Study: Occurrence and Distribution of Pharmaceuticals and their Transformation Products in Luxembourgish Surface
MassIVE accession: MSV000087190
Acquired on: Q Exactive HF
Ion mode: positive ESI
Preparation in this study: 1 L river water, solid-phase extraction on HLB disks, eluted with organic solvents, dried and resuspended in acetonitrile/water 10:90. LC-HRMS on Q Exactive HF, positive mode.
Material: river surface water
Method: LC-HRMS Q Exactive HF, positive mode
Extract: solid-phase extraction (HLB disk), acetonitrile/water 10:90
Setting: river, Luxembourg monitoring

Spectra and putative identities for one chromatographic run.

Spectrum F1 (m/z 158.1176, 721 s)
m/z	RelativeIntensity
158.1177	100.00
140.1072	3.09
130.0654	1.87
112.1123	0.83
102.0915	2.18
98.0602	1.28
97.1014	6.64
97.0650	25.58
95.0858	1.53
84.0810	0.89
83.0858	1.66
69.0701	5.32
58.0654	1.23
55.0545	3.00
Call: Ion C8H16NO2+, likely [M+H]+ of C8H15NO2; structure open. Estimated probability 0.71.
Peaks: m/z 55.0545 C4H7+; m/z 58.0654 C3H8N+; m/z 69.0701 C5H9+ loss of C3H7NO2; m/z 83.0858 C6H11+ loss of C2H5NO2; m/z 95.0858 C7H11+ loss of CH5NO2; m/z 97.0650 C6H9O+ loss of C2H7NO; m/z 97.1014 C7H13+ loss of CH3NO2; m/z 98.0602 C5H8NO+ loss of C3H8O; m/z 102.0915 C5H12NO+ loss of C3H4O; m/z 140.1072 C8H14NO+ loss of H2O; m/z 158.1177 C8H16NO2+ precursor

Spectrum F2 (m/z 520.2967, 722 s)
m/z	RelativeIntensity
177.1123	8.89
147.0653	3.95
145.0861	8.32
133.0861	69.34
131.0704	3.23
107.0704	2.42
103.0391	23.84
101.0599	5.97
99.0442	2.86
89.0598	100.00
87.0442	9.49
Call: Ion C21H46NO13+, likely [M+NH4]+ of C21H42O13; structure open. Estimated probability 0.97.
Peaks: m/z 87.0442 C4H7O2+; m/z 89.0598 C4H9O2+; m/z 101.0599 C5H9O2+; m/z 103.0391 C4H7O3+; m/z 133.0861 C6H13O3+; m/z 145.0861 C7H13O3+; m/z 177.1123 C8H17O4+

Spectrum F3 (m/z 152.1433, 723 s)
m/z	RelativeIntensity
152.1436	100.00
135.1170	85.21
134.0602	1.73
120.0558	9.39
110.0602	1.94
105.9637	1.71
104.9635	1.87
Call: Composition C10H18N+; not identified further. Estimated probability 1.00.
Peaks: m/z 135.1170 C10H15+ loss of NH3; m/z 152.1436 C10H18N+ precursor

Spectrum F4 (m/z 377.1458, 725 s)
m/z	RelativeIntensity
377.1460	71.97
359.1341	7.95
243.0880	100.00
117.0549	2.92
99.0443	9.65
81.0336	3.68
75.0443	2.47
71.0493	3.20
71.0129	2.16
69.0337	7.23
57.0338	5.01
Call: Neutral formula C17H20N4O6 ([M+H]+); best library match Riboflavin, SMILES n1c2n(CC(O)C(O)C(O)CO)c3cc(C)c(C)cc3nc-2c(=O)[nH]c1=O. No standard was run, so an isomer is possible.
Peaks: m/z 57.0338 C3H5O+; m/z 69.0337 C4H5O+; m/z 71.0129 C3H3O2+; m/z 71.0493 C4H7O+; m/z 75.0443 C3H7O2+; m/z 81.0336 C5H5O+; m/z 99.0443 C5H7O2+; m/z 117.0549 C5H9O3+; m/z 243.0880 C12H11N4O2+ from *n1c2nc(=O)[nH]c(=O)c-2nc2cc(C)c(C)cc21; m/z 359.1341 C17H19N4O5+ loss of H2O; m/z 377.1460 C17H21N4O6+ precursor

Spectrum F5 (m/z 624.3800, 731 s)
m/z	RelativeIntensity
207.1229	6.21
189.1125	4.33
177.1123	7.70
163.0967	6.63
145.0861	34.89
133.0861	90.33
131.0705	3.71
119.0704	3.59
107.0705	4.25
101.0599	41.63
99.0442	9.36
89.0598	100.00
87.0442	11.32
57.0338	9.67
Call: Ion C26H58NO15+, likely [M+NH4]+ of C26H54O15; structure open. Estimated probability 0.96.
Peaks: m/z 57.0338 C3H5O+; m/z 87.0442 C4H7O2+; m/z 89.0598 C4H9O2+; m/z 99.0442 C5H7O2+; m/z 101.0599 C5H9O2+; m/z 107.0705 C4H11O3+; m/z 133.0861 C6H13O3+; m/z 145.0861 C7H13O3+; m/z 163.0967 C7H15O4+; m/z 177.1123 C8H17O4+; m/z 189.1125 C9H17O4+; m/z 207.1229 C9H19O5+

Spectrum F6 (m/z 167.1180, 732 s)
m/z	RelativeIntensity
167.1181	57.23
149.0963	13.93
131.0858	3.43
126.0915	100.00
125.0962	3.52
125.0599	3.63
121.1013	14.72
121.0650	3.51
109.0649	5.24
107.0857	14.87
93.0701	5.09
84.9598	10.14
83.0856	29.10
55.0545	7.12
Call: Composition C9H15N2O+; not identified further. Estimated probability 1.00.
Peaks: m/z 55.0545 C4H7+; m/z 83.0856 C6H11+ loss of C3H4N2O; m/z 93.0701 C7H9+ loss of C2H6N2O; m/z 107.0857 C8H11+ loss of CH4N2O; m/z 109.0649 C7H9O+ loss of C2H6N2; m/z 126.0915 C7H12NO+ loss of C2H3N; m/z 167.1181 C9H15N2O+ precursor

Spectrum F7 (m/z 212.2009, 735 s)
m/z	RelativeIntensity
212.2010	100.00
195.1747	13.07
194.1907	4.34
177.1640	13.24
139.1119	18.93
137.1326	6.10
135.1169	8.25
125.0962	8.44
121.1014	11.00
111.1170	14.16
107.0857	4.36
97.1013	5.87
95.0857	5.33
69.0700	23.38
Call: Composition C13H26NO+; not identified further. Estimated probability 0.99.
Peaks: m/z 69.0700 C5H9+; m/z 95.0857 C7H11+; m/z 97.1013 C7H13+; m/z 107.0857 C8H11+; m/z 111.1170 C8H15+; m/z 125.0962 C8H13O+ loss of C5H13N; m/z 135.1169 C10H15+ loss of C3H11NO; m/z 137.1326 C10H17+ loss of C3H9NO; m/z 139.1119 C9H15O+ loss of C4H11N; m/z 177.1640 C13H21+ loss of H2O + NH3; m/z 194.1907 C13H24N+ loss of H2O; m/z 195.1747 C13H23O+ loss of NH3; m/z 212.2010 C13H26NO+ precursor

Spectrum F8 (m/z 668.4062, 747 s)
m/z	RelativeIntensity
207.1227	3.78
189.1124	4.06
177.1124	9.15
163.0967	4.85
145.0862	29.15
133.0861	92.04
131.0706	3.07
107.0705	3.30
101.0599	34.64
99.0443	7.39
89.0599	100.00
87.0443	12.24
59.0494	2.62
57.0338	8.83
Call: Ion C28H62NO16+, likely [M+NH4]+ of C28H58O16; structure open. Estimated probability 0.96.
Peaks: m/z 57.0338 C3H5O+; m/z 87.0443 C4H7O2+; m/z 89.0599 C4H9O2+; m/z 99.0443 C5H7O2+; m/z 101.0599 C5H9O2+; m/z 133.0861 C6H13O3+; m/z 145.0862 C7H13O3+; m/z 163.0967 C7H15O4+; m/z 177.1124 C8H17O4+; m/z 189.1124 C9H17O4+

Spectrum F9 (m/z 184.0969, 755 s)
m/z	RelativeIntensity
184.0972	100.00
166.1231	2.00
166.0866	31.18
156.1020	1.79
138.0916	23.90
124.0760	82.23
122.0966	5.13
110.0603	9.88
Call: Ion C9H14NO3+, likely [M+H]+ of C9H13NO3; structure open. Estimated probability 0.91.
Peaks: m/z 110.0603 C6H8NO+ loss of C3H6O2; m/z 122.0966 C8H12N+ loss of CH2O3; m/z 124.0760 C7H10NO+ loss of C2H4O2; m/z 138.0916 C8H12NO+ loss of CH2O2; m/z 166.0866 C9H12NO2+ loss of H2O; m/z 184.0972 C9H14NO3+ precursor
Ranked candidates for C9H13NO3 [M+H]+: 0.07 CC1(C)OC(=O)C2C(=O)NCCC21; 0.04 O=C(O)CC12CCCN1C(=O)CC2 (in silico); 0.89 other

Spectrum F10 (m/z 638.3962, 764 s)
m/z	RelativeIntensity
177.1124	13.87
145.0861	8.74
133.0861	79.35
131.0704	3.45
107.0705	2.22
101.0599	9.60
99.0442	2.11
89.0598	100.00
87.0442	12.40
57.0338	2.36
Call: Ion C27H60NO15+, likely [M+NH4]+ of C27H56O15; structure open. Class: Glycerolipids. Estimated probability 0.96.
Peaks: m/z 87.0442 C4H7O2+; m/z 89.0598 C4H9O2+; m/z 101.0599 C5H9O2+; m/z 133.0861 C6H13O3+; m/z 145.0861 C7H13O3+; m/z 177.1124 C8H17O4+
Ranked candidates for C27H56O15 [M+NH4]+: 0.11 OCCOCCOCCOCCOCCOCCOCCOCCOCCOCCOCCOCOCCOCCO; 0.10 OCCOCCOCCOCCOCCOCCOCC(O)COCCOCCOCCOCCOCCOCCO (in silico); 0.79 other

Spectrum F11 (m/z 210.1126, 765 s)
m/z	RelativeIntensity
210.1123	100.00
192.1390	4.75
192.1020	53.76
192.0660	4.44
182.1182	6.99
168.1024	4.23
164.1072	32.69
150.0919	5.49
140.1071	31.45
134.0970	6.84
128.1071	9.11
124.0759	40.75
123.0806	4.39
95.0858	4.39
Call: Ion C11H16NO3+, likely [M+H]+ of C11H15NO3; structure open. Estimated probability 0.83.
Peaks: m/z 95.0858 C7H11+; m/z 123.0806 C8H11O+ loss of C3H5NO2; m/z 124.0759 C7H10NO+ loss of C4H6O2; m/z 128.1071 C7H14NO+ loss of C4H2O2; m/z 134.0970 C9H12N+ loss of C2H4O3; m/z 140.1071 C8H14NO+ loss of C3H2O2; m/z 150.0919 C9H12NO+ loss of C2H4O2; m/z 164.1072 C10H14NO+ loss of CH2O2; m/z 168.1024 C9H14NO2+ loss of C2H2O; m/z 182.1182 C10H16NO2+ loss of CO; m/z 192.1020 C11H14NO2+ loss of H2O; m/z 210.1123 C11H16NO3+ precursor

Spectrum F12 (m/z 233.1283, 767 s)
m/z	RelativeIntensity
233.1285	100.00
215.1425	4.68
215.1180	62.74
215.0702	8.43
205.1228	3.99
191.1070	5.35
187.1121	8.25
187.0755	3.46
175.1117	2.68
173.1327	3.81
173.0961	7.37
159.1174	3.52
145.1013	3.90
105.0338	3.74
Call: Ion C13H17N2O2+, likely [M+H]+ of C13H16N2O2; structure open. Estimated probability 0.94.
Peaks: m/z 105.0338 C7H5O+; m/z 145.1013 C11H13+ loss of C2H4N2O2; m/z 159.1174 C12H15+ loss of CH2N2O2; m/z 173.0961 C12H13O+ loss of CH4N2O; m/z 175.1117 C12H15O+ loss of CH2N2O; m/z 187.0755 C12H11O2+ loss of CH6N2; m/z 191.1070 C12H15O2+ loss of CH2N2; m/z 215.1180 C13H15N2O+ loss of H2O; m/z 233.1285 C13H17N2O2+ precursor
Ranked candidates for C13H16N2O2 [M+H]+: 0.14 Pirmagrel, O=C(O)CCCCCc1cccc2cncn12; 0.86 other

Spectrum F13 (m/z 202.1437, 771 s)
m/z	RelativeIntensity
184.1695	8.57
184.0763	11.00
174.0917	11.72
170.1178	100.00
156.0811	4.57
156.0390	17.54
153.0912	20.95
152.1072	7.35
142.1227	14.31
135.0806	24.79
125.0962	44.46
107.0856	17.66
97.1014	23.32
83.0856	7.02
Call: Ion C10H20NO3+, likely [M+H]+ of C10H19NO3; structure open. Estimated probability 0.96.
Peaks: m/z 83.0856 C6H11+; m/z 97.1014 C7H13+; m/z 107.0856 C8H11+ loss of C2H9NO3; m/z 125.0962 C8H13O+ loss of C2H7NO2; m/z 135.0806 C9H11O+ loss of CH9NO2; m/z 142.1227 C8H16NO+ loss of C2H4O2; m/z 152.1072 C9H14NO+ loss of CH6O2; m/z 153.0912 C9H13O2+ loss of CH7NO; m/z 170.1178 C9H16NO2+ loss of CH4O
Ranked candidates for C10H19NO3 [M+H]+: 0.42 methyl 9-amino-9-oxononanoate, COC(=O)CCCCCCCC(N)=O; 0.03 10-amino-10-oxodecanoic acid, NC(=O)CCCCCCCCC(=O)O; 0.03 8-amino-3,6-dimethyl-8-oxooctanoic acid, CC(CCC(C)CC(=O)O)CC(N)=O; 0.52 other

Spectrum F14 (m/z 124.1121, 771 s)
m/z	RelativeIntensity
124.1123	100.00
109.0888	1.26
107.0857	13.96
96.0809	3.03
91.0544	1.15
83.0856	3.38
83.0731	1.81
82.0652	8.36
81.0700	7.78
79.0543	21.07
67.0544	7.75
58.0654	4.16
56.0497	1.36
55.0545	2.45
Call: Composition C8H14N+; not identified further. Possibly formed in the source. Estimated probability 0.95.
Peaks: m/z 55.0545 C4H7+ loss of C4H7N; m/z 56.0497 C3H6N+ loss of C5H8; m/z 58.0654 C3H8N+ loss of C5H6; m/z 67.0544 C5H7+ loss of C3H7N; m/z 79.0543 C6H7+ loss of C2H7N; m/z 81.0700 C6H9+ loss of C2H5N; m/z 82.0652 C5H8N+ loss of C3H6; m/z 83.0856 C6H11+ loss of C2H3N; m/z 96.0809 C6H10N+ loss of C2H4; m/z 107.0857 C8H11+ loss of NH3; m/z 124.1123 C8H14N+ precursor

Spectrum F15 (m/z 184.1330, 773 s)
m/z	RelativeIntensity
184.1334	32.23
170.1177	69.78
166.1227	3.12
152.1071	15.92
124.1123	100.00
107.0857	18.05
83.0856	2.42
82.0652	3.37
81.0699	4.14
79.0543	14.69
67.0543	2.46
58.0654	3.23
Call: Composition C10H18NO2+; not identified further. Estimated probability 1.00.
Peaks: m/z 79.0543 C6H7+; m/z 81.0699 C6H9+; m/z 107.0857 C8H11+ loss of C2H7NO2; m/z 124.1123 C8H14N+ loss of C2H4O2; m/z 152.1071 C9H14NO+ loss of CH4O; m/z 170.1177 C9H16NO2+ loss of CH2; m/z 184.1334 C10H18NO2+ precursor

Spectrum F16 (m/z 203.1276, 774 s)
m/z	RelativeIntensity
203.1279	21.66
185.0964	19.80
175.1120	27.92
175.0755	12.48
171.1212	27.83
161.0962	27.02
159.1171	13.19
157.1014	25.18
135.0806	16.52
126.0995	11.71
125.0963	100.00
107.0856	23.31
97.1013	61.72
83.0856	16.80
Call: Ion C10H19O4+, likely [M+H]+ of C10H18O4; structure open. Estimated probability 0.95.
Peaks: m/z 83.0856 C6H11+; m/z 97.1013 C7H13+; m/z 107.0856 C8H11+ loss of C2H8O4; m/z 125.0963 C8H13O+ loss of C2H6O3; m/z 135.0806 C9H11O+ loss of CH8O3; m/z 203.1279 C10H19O4+ precursor
Ranked candidates for C10H18O4 [M+H]+: 0.18 COC(=O)CCCCCCCC(=O)O; 0.09 Sebacic acid, O=C(O)CCCCCCCCC(=O)O; 0.73 other

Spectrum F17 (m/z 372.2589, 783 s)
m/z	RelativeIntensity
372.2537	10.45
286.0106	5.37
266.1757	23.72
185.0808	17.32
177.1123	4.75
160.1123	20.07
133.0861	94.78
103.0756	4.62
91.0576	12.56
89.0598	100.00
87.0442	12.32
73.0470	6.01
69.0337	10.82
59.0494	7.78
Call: Composition C16H38NO8+; not identified further. Estimated probability 0.97.
Peaks: m/z 59.0494 C3H7O+; m/z 69.0337 C4H5O+; m/z 87.0442 C4H7O2+; m/z 89.0598 C4H9O2+; m/z 103.0756 C5H11O2+; m/z 133.0861 C6H13O3+; m/z 160.1123 C11H14N+; m/z 177.1123 C8H17O4+; m/z 185.0808 C9H13O4+

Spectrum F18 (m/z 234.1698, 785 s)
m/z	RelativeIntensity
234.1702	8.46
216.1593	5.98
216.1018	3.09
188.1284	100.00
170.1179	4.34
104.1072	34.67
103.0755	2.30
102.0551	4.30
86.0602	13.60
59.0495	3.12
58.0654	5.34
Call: Composition C11H24NO4+; not identified further. Class: Organooxygen compounds. Estimated probability 1.00.
Peaks: m/z 58.0654 C3H8N+; m/z 86.0602 C4H8NO+; m/z 102.0551 C4H8NO2+; m/z 104.1072 C5H14NO+; m/z 170.1179 C9H16NO2+ loss of C2H8O2; m/z 188.1284 C9H18NO3+ loss of C2H6O; m/z 216.1593 C11H22NO3+ loss of H2O; m/z 234.1702 C11H24NO4+ precursor

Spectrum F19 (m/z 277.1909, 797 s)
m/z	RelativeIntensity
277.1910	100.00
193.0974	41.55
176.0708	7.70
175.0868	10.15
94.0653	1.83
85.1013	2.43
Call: Ion C16H25N2O2+, likely [M+H]+ of C16H24N2O2; structure open. Estimated probability 0.98.
Peaks: m/z 85.1013 C6H13+; m/z 94.0653 C6H8N+; m/z 175.0868 C10H11N2O+; m/z 176.0708 C10H10NO2+; m/z 193.0974 C10H13N2O2+ loss of C6H12; m/z 277.1910 C16H25N2O2+ precursor

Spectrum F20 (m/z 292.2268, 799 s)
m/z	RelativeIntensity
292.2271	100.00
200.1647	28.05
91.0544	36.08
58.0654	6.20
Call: Ion C18H30NO2+, likely [M]+ of C18H30NO2; structure open. Estimated probability 0.92.
Peaks: m/z 58.0654 C3H8N+; m/z 91.0544 C7H7+; m/z 200.1647 C11H22NO2+ loss of C7H8; m/z 292.2271 C18H30NO2+ precursor
Ranked candidates for C18H30NO2 [M]+: 0.13 C[N+](C)(CCCCCCCCC(=O)O)Cc1ccccc1 (in silico); 0.87 other

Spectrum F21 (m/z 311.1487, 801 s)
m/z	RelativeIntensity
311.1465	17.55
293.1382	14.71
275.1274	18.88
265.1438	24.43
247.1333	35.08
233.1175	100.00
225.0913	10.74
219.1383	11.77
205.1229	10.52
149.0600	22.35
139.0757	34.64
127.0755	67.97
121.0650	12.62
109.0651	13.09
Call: Ion C16H23O6+, likely [M+H]+ of C16H22O6; structure open. Estimated probability 0.90.
Peaks: m/z 109.0651 C7H9O+; m/z 121.0650 C8H9O+; m/z 127.0755 C7H11O2+; m/z 139.0757 C8H11O2+; m/z 149.0600 C9H9O2+; m/z 205.1229 C13H17O2+; m/z 219.1383 C14H19O2+ loss of C2H4O4; m/z 225.0913 C15H13O2+ loss of CH10O4; m/z 233.1175 C14H17O3+ loss of C2H6O3; m/z 247.1333 C15H19O3+ loss of CH2O2 + H2O; m/z 265.1438 C15H21O4+ loss of CH2O2; m/z 275.1274 C16H19O4+ loss of 2 H2O; m/z 293.1382 C16H21O5+ loss of H2O; m/z 311.1465 C16H23O6+ precursor

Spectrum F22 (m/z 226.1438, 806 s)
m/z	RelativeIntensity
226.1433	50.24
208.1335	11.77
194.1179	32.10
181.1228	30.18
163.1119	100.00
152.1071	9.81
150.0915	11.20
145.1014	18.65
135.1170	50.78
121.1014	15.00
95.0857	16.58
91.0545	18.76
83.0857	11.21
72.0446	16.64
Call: Composition C12H20NO3+; not identified further. Estimated probability 1.00.
Peaks: m/z 83.0857 C6H11+; m/z 91.0545 C7H7+; m/z 95.0857 C7H11+; m/z 121.1014 C9H13+; m/z 135.1170 C10H15+ loss of C2H5NO3; m/z 145.1014 C11H13+ loss of CH7NO3; m/z 150.0915 C9H12NO+ loss of C3H8O2; m/z 152.1071 C9H14NO+ loss of C3H6O2; m/z 163.1119 C11H15O+ loss of CH5NO2; m/z 181.1228 C11H17O2+ loss of CH3NO; m/z 194.1179 C11H16NO2+ loss of CH4O; m/z 208.1335 C12H18NO2+ loss of H2O; m/z 226.1433 C12H20NO3+ precursor

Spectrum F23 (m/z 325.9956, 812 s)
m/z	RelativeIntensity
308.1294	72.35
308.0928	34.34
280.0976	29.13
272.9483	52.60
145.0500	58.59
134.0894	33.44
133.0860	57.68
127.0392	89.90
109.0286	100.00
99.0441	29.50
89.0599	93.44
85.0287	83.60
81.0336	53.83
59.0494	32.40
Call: Chloralose, OCC(O)C1OC2OC(C(Cl)(Cl)Cl)OC2C1O or a close isomer (C8H11Cl3O6, [M+NH4]+). Estimated probability 1.00.
Peaks: m/z 59.0494 C3H7O+; m/z 81.0336 C5H5O+; m/z 85.0287 C4H5O2+; m/z 89.0599 C4H9O2+; m/z 99.0441 C5H7O2+; m/z 109.0286 C6H5O2+; m/z 127.0392 C6H7O3+; m/z 133.0860 C6H13O3+; m/z 145.0500 C6H9O4+; m/z 272.9483 C8H8Cl3O4+ loss of 2 H2O + NH3
Ranked candidates for C8H11Cl3O6 [M+NH4]+: 1.00 Chloralose, OCC(O)C1OC2OC(C(Cl)(Cl)Cl)OC2C1O; 0.00 other

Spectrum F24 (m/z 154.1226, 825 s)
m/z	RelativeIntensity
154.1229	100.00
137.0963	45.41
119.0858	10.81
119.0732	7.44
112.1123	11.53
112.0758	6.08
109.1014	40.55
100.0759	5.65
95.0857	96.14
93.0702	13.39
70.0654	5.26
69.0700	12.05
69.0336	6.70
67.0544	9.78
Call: Composition C9H16NO+; not identified further. Estimated probability 1.00.
Peaks: m/z 67.0544 C5H7+ loss of C4H9NO; m/z 69.0336 C4H5O+ loss of C5H11N; m/z 69.0700 C5H9+ loss of C4H7NO; m/z 70.0654 C4H8N+ loss of C5H8O; m/z 93.0702 C7H9+ loss of C2H7NO; m/z 95.0857 C7H11+ loss of C2H5NO; m/z 100.0759 C5H10NO+ loss of C4H6; m/z 109.1014 C8H13+ loss of CH3NO; m/z 112.0758 C6H10NO+ loss of C3H6; m/z 112.1123 C7H14N+ loss of C2H2O; m/z 119.0858 C9H11+ loss of H2O + NH3; m/z 137.0963 C9H13O+ loss of NH3; m/z 154.1229 C9H16NO+ precursor
Ranked candidates for C9H15NO [M+H]+: 0.06 Gabapentin-lactam, O=C1CC2(CCCCC2)CN1; 0.06 3,4,5,6,7,8-hexahydro-1H-azecin-2-one, O=C1CCCCCCC=CN1; 0.88 other

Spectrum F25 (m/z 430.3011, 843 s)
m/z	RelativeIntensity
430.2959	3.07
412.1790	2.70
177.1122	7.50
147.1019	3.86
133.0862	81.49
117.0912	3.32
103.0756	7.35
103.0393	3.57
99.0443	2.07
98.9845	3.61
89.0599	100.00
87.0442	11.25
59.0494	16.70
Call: Ion C19H44NO9+, likely [M+NH4]+ of C19H40O9; structure open. Estimated probability 0.97.
Peaks: m/z 59.0494 C3H7O+; m/z 87.0442 C4H7O2+; m/z 89.0599 C4H9O2+; m/z 103.0756 C5H11O2+; m/z 133.0862 C6H13O3+; m/z 177.1122 C8H17O4+

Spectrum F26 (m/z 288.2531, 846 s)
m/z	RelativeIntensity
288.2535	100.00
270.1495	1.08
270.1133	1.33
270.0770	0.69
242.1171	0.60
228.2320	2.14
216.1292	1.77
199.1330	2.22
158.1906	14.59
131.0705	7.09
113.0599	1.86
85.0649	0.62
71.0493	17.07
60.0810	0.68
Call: Composition C16H34NO3+; not identified further. Estimated probability 0.99.
Peaks: m/z 71.0493 C4H7O+; m/z 113.0599 C6H9O2+; m/z 131.0705 C6H11O3+; m/z 158.1906 C10H24N+; m/z 228.2320 C14H30NO+ loss of C2H4O2; m/z 288.2535 C16H34NO3+ precursor

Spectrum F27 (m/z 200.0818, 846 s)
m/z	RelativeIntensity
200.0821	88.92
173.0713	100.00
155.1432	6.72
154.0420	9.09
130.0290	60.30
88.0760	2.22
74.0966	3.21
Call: Best ion formula, uncertain: C11H10N3O+. Estimated probability 0.58.
Peaks: m/z 173.0713 C10H9N2O+ loss of HCN; m/z 200.0821 C11H10N3O+ precursor

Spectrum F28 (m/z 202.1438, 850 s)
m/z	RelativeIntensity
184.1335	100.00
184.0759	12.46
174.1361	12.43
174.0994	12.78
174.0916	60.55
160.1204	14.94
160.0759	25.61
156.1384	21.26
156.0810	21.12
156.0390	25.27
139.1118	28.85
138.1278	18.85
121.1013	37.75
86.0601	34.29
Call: Ion C10H20NO3+, likely [M+H]+ of C10H19NO3; structure open. Estimated probability 0.93.
Peaks: m/z 86.0601 C4H8NO+; m/z 121.1013 C9H13+ loss of CH7NO3; m/z 138.1278 C9H16N+ loss of CH2O2 + H2O; m/z 139.1118 C9H15O+ loss of CH5NO2; m/z 156.1384 C9H18NO+ loss of CH2O2; m/z 184.1335 C10H18NO2+ loss of H2O

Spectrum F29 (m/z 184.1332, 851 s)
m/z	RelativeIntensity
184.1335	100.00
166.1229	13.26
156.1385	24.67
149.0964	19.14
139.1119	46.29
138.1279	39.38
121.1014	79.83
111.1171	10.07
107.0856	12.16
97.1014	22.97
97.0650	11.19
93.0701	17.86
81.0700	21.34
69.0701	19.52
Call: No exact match. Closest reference: Sebacic acid, O=C(O)CCCCCCCCC(=O)O ([M+H-H2O]+ 185.1172), shifted by -0.9840 (+HN -O). Ion formula C10H18NO2+. The link is tentative. Possibly an in-source product of F28.
Peaks: m/z 69.0701 C5H9+; m/z 81.0700 C6H9+; m/z 93.0701 C7H9+ loss of C3H9NO2; m/z 97.0650 C6H9O+ loss of C4H9NO; m/z 97.1014 C7H13+ loss of C3H5NO2; m/z 107.0856 C8H11+ loss of C2H7NO2; m/z 111.1171 C8H15+ loss of C2H3NO2; m/z 121.1014 C9H13+ loss of CH5NO2; m/z 138.1279 C9H16N+ loss of CH2O2; m/z 139.1119 C9H15O+ loss of CH3NO; m/z 149.0964 C10H13O+ loss of H2O + NH3; m/z 156.1385 C9H18NO+ loss of CO; m/z 166.1229 C10H16NO+ loss of H2O; m/z 184.1335 C10H18NO2+ precursor

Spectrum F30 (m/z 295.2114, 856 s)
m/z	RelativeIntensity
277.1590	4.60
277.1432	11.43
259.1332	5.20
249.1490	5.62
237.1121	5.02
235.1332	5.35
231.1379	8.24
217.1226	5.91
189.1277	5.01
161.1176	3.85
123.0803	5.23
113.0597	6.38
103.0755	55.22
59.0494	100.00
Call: Ion C14H31O6+, likely [M+H]+ of C14H30O6; structure open. Estimated probability 0.94.
Peaks: m/z 59.0494 C3H7O+; m/z 103.0755 C5H11O2+; m/z 113.0597 C6H9O2+; m/z 123.0803 C8H11O+
Ranked candidates for C14H30O6 [M+H]+: 0.13 CC(O)COC(C)COC(C)COC(C)COCCO (in silico); 0.87 other

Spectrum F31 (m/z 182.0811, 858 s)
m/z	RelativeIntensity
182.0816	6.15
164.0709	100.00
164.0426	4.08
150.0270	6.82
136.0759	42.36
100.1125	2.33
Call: Ion C9H12NO3+, likely [M+H]+ of C9H11NO3; structure open. Estimated probability 0.85.
Peaks: m/z 136.0759 C8H10NO+ loss of CH2O2; m/z 164.0709 C9H10NO2+ loss of H2O; m/z 182.0816 C9H12NO3+ precursor
Ranked candidates for C9H11NO3 [M+H]+: 0.13 Tyrosine, NC(Cc1ccc(O)cc1)C(=O)O; 0.87 other

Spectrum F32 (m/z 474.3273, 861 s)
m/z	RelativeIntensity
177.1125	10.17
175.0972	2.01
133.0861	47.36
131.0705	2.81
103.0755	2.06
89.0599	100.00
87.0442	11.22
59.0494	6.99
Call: Ion C21H48NO10+, likely [M+NH4]+ of C21H44O10; structure open. Estimated probability 0.98.
Peaks: m/z 59.0494 C3H7O+; m/z 87.0442 C4H7O2+; m/z 89.0599 C4H9O2+; m/z 133.0861 C6H13O3+; m/z 177.1125 C8H17O4+
Ranked candidates for C21H44O10 [M+NH4]+: 0.12 CCOCCOCCOCCOCCOCCOCCOCCOCCOCCOC; 0.88 other

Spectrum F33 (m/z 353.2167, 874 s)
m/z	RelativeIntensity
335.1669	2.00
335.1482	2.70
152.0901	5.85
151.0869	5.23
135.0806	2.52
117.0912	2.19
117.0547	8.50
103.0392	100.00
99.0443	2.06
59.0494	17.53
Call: Composition C16H33O8+; not identified further. Estimated probability 0.99.
Peaks: m/z 59.0494 C3H7O+; m/z 103.0392 C4H7O3+; m/z 117.0547 C5H9O3+
